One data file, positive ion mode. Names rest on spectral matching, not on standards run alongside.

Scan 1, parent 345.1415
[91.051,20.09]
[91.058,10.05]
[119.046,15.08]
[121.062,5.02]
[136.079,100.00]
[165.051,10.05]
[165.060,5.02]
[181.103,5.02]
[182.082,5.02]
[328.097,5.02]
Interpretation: C18H20N2O5, seen as [M+H]+. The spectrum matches Tyr-Tyr, NC(Cc1ccc(O)cc1)C(=O)NC(Cc1ccc(O)cc1)C(=O)O (MSI level 2). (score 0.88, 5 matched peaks). Retention time: 3.8 min.
Assigned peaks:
- 91.051 C2H7N2O2+
- 119.046 C3H7N2O3+
- 121.062 C3H9N2O3+
- 182.082 C9H12NO3+ loss of C9H9NO2

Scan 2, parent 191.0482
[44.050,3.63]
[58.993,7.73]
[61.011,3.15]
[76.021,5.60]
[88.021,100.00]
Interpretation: Ion formula C6H11N2O3S+; adduct and structure open. (p = 1.00). Retention time: 3.9 min.
Assigned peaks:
- 76.021 C2H6NS+ loss of C4H5NO3
- 88.021 C3H6NS+ loss of C3H5NO3

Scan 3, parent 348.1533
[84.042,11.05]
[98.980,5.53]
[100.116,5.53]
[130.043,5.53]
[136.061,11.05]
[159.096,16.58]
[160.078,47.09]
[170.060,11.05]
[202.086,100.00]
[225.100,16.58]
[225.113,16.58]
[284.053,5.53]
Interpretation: Ion C17H22N3O5+, likely [M+H]+ of C17H21N3O5; structure open. (p = 0.92). Retention time: 3.8 min.
Candidates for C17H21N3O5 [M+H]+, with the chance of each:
- COC(=O)C(Cc1c[nH]c2ccccc12)NC(=O)CCC(N)C(=O)O (in silico): 13%
- something else: 87%
Assigned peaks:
- 136.061 C4H10NO4+
- 170.060 C11H8NO+ loss of C6H14N2O4
- 202.086 C12H12NO2+ loss of C5H10N2O3
- 225.113 C12H17O4+ loss of C5H5N3O

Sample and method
Organism or sample type: Homo sapiens
MS platform: ABI Sciex 6600 TripleTOF
Strain: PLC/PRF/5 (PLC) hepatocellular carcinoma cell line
Genotype: wild type
Material: Cultured cells
Sample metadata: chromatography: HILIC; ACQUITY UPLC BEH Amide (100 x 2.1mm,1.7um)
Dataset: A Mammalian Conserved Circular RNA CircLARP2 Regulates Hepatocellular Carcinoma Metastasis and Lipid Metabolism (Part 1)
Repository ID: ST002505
